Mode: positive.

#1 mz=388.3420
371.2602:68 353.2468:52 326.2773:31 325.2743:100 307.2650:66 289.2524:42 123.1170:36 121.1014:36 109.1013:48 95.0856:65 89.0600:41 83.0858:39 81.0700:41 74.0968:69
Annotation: Main product ions: 325.2743 C20H37O3+, 307.2650 C20H35O2+, 95.0856 C7H11+. The ion is C22H46NO4+. Confidence 0.91. Elutes at 4.7 min.

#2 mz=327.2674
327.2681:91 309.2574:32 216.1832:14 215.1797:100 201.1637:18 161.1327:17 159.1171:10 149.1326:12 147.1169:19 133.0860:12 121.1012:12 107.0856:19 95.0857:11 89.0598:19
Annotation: Fragment formulas: 309.2574 C23H33+, 215.1797 C16H23+, 147.1169 C11H15+. The ion is C23H35O+. Class: Steroids and steroid derivatives. Confidence 1.00. Elutes at 4.5 min.

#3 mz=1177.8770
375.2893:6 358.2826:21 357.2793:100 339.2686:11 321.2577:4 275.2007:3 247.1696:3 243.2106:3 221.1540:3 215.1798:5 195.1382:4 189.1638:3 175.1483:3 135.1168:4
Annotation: Unknown. Elutes at 5.0 min.

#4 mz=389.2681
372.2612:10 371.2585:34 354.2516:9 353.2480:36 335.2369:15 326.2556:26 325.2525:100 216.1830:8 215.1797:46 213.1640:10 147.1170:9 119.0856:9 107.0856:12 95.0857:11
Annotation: Assigned ions: 371.2585 C24H35O3+, 353.2480 C24H33O2+, 335.2369 C24H31O+, 325.2525 C23H33O+, 215.1797 C16H23+, 107.0856 C8H11+. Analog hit: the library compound | CC(C=CC(=O)O)C1CCC2C3CCC4CC(O)CCC4(C)C3CC(O)C12C | [M+H-H2O]+ | delta +15.9949 | +O. Ion formula C24H37O4+. Treat the relationship as a lead only. Elutes at 4.7 min.

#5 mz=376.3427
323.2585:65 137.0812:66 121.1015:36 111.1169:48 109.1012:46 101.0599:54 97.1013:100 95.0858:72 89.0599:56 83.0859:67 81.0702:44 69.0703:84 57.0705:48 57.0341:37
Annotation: Main product ions: 97.1013 C7H13+, 69.0703 C5H9+. C21H46NO4+; most likely C21H42O4 as [M+NH4]+. No structure assigned. Confidence 0.90. Elutes at 5.1 min.

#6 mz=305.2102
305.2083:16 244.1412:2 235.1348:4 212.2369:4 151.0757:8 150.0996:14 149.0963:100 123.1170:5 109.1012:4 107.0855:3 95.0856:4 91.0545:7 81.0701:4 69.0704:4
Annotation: Fragments: 149.0963 C10H13O+, 123.1170 C9H15+, 109.1012 C8H13+. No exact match. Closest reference: 5'-Carboxy-alpha-chromanol, Cc1c(C)c2c(c(C)c1O)CCC(C)(CCCC(C)C(=O)O)O2 ([M+H]+ 321.2060), shifted by -15.9949 (-O). Formula C19H28O3, [M+H]+. Suggests one oxygen fewer (a deoxy form). The formula is firmer than the structure. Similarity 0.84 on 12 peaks. Elutes at 4.6 min.

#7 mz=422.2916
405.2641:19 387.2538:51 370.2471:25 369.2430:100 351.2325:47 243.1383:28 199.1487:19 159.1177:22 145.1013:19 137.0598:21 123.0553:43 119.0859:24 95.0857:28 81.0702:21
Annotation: Fragment formulas: 387.2538 C24H35O4+, 369.2430 C24H33O3+, 351.2325 C24H31O2+, 159.1177 C12H15+, 119.0859 C9H11+, 95.0857 C7H11+. C24H40NO5+; most likely C24H36O5 as [M+NH4]+. No structure assigned. Class: Steroids and steroid derivatives. Confidence 0.94. Elutes at 4.1 min.

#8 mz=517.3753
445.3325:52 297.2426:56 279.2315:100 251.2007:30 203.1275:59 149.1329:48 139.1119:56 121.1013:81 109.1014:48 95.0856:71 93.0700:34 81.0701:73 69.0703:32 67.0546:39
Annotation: Fragments: 279.2315 C18H31O2+, 203.1275 C10H19O4+, 139.1119 C9H15O+, 121.1013 C9H13+, 95.0856 C7H11+, 81.0701 C6H9+. C28H53O8+; most likely C28H52O8 as [M+H]+. No structure assigned. Confidence 0.96. Elutes at 5.1 min.

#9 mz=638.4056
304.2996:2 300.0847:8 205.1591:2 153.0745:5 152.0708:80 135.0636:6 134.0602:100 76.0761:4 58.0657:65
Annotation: Peaks explained: 152.0708 C8H10NO2+, 134.0602 C8H8NO+, 58.0657 C3H8N+. The ion is C38H56NO7+. Class: Prenol lipids. Confidence 0.98. Elutes at 5.1 min.

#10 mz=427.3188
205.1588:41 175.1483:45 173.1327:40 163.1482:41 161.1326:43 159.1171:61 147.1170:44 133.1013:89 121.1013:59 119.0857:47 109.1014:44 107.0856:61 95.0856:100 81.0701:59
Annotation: Fragment formulas: 159.1171 C12H15+, 133.1013 C10H13+, 121.1013 C9H13+, 107.0856 C8H11+, 95.0856 C7H11+, 81.0701 C6H9+. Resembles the [M+H-H2O]+ spectrum of 24-oxocholesterol (LMST01010133) (CC(C)C(=O)CCC(C)C1CCC2C3CC=C4CC(O)CCC4(C)C3CCC12C, m/z 383.3308); the precursor differs by +CO2. That gives C28H43O3+. Probably a carboxyl group added; the site is not known. Treat the relationship as a lead only. Elutes at 4.9 min.

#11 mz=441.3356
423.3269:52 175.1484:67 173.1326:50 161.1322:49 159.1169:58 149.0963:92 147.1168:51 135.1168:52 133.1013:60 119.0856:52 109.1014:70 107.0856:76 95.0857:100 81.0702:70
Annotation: Peaks explained: 149.0963 C10H13O+, 95.0857 C7H11+. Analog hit: Trametenolic acid | CC(C)=CCCC(C(=O)O)C1CCC2(C)C3=C(CCC12C)C1(C)CCC(O)C(C)(C)C1CC3 | [M+H-H2O]+ | delta +1.9793 | +O -CH2. That gives C29H45O3+. Treat the relationship as a lead only. Elutes at 4.8 min.

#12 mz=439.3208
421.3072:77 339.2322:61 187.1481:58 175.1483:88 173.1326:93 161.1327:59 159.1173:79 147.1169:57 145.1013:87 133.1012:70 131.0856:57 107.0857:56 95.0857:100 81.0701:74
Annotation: Main product ions: 175.1483 C13H19+, 173.1326 C13H17+, 95.0857 C7H11+. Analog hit: 9-acetyl-17-hydroxy-10,14-dimethyl-20-oxahexacyclo[11.9.0.0<2,10>.0<4,9>.0<14, 19>.0<19,21>]docosane | CC(=O)C12CCCCC1CC1C3CC4OC45CC(O)CCC5(C)C3CCC12C | [M+H-H2O]+ | delta +70.0419 | +C4H6O. Ion formula C29H43O3+. Treat the relationship as a lead only. Elutes at 3.9 min.

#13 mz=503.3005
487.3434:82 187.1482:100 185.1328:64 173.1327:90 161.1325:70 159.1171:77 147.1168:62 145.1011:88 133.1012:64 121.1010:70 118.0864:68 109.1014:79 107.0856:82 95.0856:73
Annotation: Fragment formulas: 187.1482 C14H19+, 173.1327 C13H17+, 145.1011 C11H13+. The ion is C29H43O7+. Confidence 0.99. Elutes at 4.2 min.

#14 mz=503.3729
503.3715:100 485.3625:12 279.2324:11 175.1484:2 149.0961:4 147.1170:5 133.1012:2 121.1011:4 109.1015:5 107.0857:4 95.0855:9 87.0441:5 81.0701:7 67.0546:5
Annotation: Fragments: 485.3625 C29H50NaO4+, 279.2324 C18H31O2+, 95.0855 C7H11+, 81.0701 C6H9+. The ion is C29H52NaO5+. Confidence 0.93. Elutes at 5.0 min.

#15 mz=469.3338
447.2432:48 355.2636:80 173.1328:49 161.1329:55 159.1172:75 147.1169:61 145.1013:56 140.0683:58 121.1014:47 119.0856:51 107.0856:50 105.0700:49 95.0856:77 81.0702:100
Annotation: Peaks explained: 161.1329 C12H17+, 159.1172 C12H15+, 147.1169 C11H15+, 145.1013 C11H13+, 95.0856 C7H11+, 81.0702 C6H9+. Level 3: related to the [M+H-H2O]+ ion of Asiatic Acid, CC1CCC2(C(=O)O)CCC3(C)C(=CCC4C5(C)CC(O)C(O)C(C)(CO)C5CCC43C)C2C1C, with -H2 (-2.0157 Da). That gives C30H45O4+. Treat the relationship as a lead only. Elutes at 3.9 min.

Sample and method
Organism: Mus musculus
MS platform: Q Exactive
Strain: C57BL/6N
Method: C18 UHPLC, Q Exactive, positive mode
Material: feces
Project: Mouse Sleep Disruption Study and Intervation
Tags: Sleep Disruption
